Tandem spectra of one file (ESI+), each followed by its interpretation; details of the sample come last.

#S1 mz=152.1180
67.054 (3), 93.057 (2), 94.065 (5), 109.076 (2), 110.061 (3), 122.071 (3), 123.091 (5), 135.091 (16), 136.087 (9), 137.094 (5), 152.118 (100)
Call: Likely formula C8H13N3 ([M+H]+, ion C8H14N3+). Estimated probability 0.99. RT = 1.1 min.
Fragment ions: 67.054 C5H7+; 93.057 C6H7N+•; 94.065 C6H8N+; 109.076 C6H9N2+; 122.071 C6H8N3+; 123.091 C7H11N2+; 135.091 C8H11N2+; 136.087 C7H10N3+; 152.118 C8H14N3+ precursor

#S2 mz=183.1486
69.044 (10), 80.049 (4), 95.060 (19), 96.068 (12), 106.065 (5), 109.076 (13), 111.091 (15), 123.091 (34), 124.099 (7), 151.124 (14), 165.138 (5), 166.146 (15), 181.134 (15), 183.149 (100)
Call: The ion is C10H19N2O+. May be an in-source fragment. Estimated probability 0.99. RT = 3.4 min.
Fragment ions: 69.044 C3H5N2+; 80.049 C5H6N+; 95.060 C5H7N2+; 106.065 C7H8N+; 109.076 C6H9N2+; 111.091 C6H11N2+; 123.091 C7H11N2+; 151.124 C9H15N2+; 165.138 C10H17N2+; 183.149 C10H19N2O+ precursor

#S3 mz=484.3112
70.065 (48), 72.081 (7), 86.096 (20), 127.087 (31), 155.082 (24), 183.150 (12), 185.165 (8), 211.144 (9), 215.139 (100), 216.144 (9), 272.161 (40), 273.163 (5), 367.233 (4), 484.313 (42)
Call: Likely formula C23H41N5O6 ([M+H]+, ion C23H42N5O6+). Estimated probability 0.98. RT = 3.6 min.
Candidates for C23H41N5O6 [M+H]+, with the chance of each: CC(C)CC(NC(=O)C(N)C(C)C)C(=O)NCC(=O)N1CCCC1C(=O)NC(C(=O)O)C(C)C 0.47; CCC(C)C(NC(=O)C(N)C(C)C)C(=O)NCC(=O)N1CCCC1C(=O)NC(C(=O)O)C(C)C (in silico) 0.04; CCC(C)C(N)C(=O)NC(C(=O)NCC(=O)N1CCCC1C(=O)NC(C(=O)O)C(C)C)C(C)C (in silico) 0.04; not listed 0.45
Fragment ions: 70.065 C4H8N+; 72.081 C4H10N+; 86.096 C5H12N+; 127.087 C6H11N2O+; 155.082 C7H11N2O2+; 183.150 C10H19N2O+; 185.165 C10H21N2O+; 211.144 C11H19N2O2+; 215.139 C10H19N2O3+; 272.161 C12H22N3O4+; 484.313 C23H42N5O6+ precursor

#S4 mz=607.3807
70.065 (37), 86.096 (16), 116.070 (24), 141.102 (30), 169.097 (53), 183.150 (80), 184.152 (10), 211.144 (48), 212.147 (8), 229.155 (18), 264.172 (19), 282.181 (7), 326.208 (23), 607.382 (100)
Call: Likely formula C30H50N6O7 ([M+H]+, ion C30H51N6O7+). Estimated probability 0.98. RT = 4.7 min.
Fragment ions: 70.065 C4H8N+; 86.096 C5H12N+; 116.070 C5H10NO2+; 141.102 C7H13N2O+; 169.097 C8H13N2O2+; 183.150 C10H19N2O+; 211.144 C11H19N2O2+; 229.155 C11H21N2O3+; 282.181 C14H24N3O3+; 326.208 C16H28N3O4+; 607.382 C30H51N6O7+ precursor

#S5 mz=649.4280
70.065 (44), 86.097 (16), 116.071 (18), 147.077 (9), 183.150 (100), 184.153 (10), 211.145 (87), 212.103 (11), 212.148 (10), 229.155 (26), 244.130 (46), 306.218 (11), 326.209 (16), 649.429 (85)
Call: Likely formula C33H56N6O7 ([M+H]+, ion C33H57N6O7+). Estimated probability 0.97. RT = 6.0 min.
Fragment ions: 70.065 C4H8N+; 86.097 C5H12N+; 116.071 C5H10NO2+; 147.077 C5H11N2O3+; 183.150 C10H19N2O+; 211.145 C11H19N2O2+; 212.103 C9H14N3O3+; 229.155 C11H21N2O3+; 244.130 C10H18N3O4+; 306.218 C17H28N3O2+; 649.429 C33H57N6O7+ precursor

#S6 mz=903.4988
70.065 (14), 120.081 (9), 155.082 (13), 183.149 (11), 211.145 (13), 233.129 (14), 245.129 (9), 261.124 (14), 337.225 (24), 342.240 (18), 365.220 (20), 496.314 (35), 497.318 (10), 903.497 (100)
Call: Likely formula C47H66N8O10 ([M+H]+, ion C47H67N8O10+). Estimated probability 0.94. RT = 6.6 min.
Candidates for C47H66N8O10 [M+H]+, with the chance of each: CCC(C)C(NC(=O)C1CCCN1C(=O)CNC(=O)C1CCCN1C(=O)C(Cc1ccccc1)NC(=O)C1CCCN1C(=O)C(N)Cc1ccc(O)cc1)C(=O)NC(CC(C)C)C(=O)O (in silico) 0.09; CC(C)CC(NC(=O)C(CC(C)C)NC(=O)C1CCCN1C(=O)CNC(=O)C1CCCN1C(=O)C(Cc1ccccc1)NC(=O)C1CCCN1C(=O)C(N)Cc1ccc(O)cc1)C(=O)O (in silico) 0.04; not listed 0.87
Fragment ions: 70.065 C4H8N+; 120.081 C8H10N+; 155.082 C7H11N2O2+; 183.149 C10H19N2O+; 211.145 C11H19N2O2+; 233.129 C13H17N2O2+; 245.129 C14H17N2O2+; 261.124 C14H17N2O3+; 903.497 C47H67N8O10+ precursor

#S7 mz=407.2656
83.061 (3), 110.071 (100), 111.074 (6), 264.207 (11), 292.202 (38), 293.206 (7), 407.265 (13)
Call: Likely formula C21H34N4O4 ([M+H]+, ion C21H35N4O4+). Class: Carboxylic acids and derivatives. Estimated probability 1.00. RT = 7.2 min.
Candidates for C21H34N4O4 [M+H]+, with the chance of each: CCCCCCCCCC(=O)NC(Cc1cnc[nH]1)C(=O)N1CCCC1C(=O)O (in silico) 0.22; not listed 0.78
Fragment ions: 110.071 C5H8N3+; 264.207 C15H26N3O+; 292.202 C16H26N3O2+; 407.265 C21H35N4O4+ precursor

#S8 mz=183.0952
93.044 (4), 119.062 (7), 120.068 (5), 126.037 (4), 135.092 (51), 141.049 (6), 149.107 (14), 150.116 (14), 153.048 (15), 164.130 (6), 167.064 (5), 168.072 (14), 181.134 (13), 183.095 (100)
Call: The ion is C9H15N2S+. Estimated probability 0.98. RT = 8.1 min.
Candidates for C9H14N2S [M+H]+, with the chance of each: CSc1nc(C)cc(C(C)C)n1 (in silico) 0.11; 4-methyl-6-methylsulfanyl-2-propan-2-ylpyrimidine, CSc1cc(C)nc(C(C)C)n1 0.05; 4-methyl-2-methylsulfanyl-5-propan-2-ylpyrimidine, CSc1ncc(C(C)C)c(C)n1 0.04; not listed 0.80
Fragment ions: 93.044 C5H5N2+; 126.037 C6H8NS+; 135.092 C8H11N2+; 149.107 C9H13N2+; 150.116 C9H14N2+•; 153.048 C7H9N2S+; 167.064 C8H11N2S+; 168.072 C8H12N2S+•; 183.095 C9H15N2S+ precursor

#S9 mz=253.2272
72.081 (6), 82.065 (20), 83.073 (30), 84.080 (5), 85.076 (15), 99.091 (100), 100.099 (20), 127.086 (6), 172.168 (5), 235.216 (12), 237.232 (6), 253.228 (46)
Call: Tentative composition C15H29N2O+. Estimated probability 0.88. RT = 10.2 min.
Fragment ions: 72.081 C4H10N+; 82.065 C5H8N+; 84.080 C5H10N+; 85.076 C4H9N2+; 99.091 C5H11N2+; 127.086 C6H11N2O+; 172.168 C10H22NO+; 235.216 C15H27N2+; 253.228 C15H29N2O+ precursor

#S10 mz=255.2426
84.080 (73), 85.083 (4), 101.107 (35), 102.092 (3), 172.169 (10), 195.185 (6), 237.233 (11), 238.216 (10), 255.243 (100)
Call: The ion is C15H31N2O+. Estimated probability 1.00. RT = 10.7 min.
Fragment ions: 84.080 C5H10N+; 101.107 C5H13N2+; 102.092 C5H12NO+; 172.169 C10H22NO+; 195.185 C12H23N2+; 237.233 C15H29N2+; 238.216 C15H28NO+; 255.243 C15H31N2O+ precursor

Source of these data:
Source: Burkholderia
MS platform: impact
Sample metadata: strain: Burkholderia cenocepacia K56-2; time: 24 h; medium: LB; extract: solid-phase extraction
Title: Burkholderia trimethoprim LB
Tags: Burkholderia, Trimethoprim
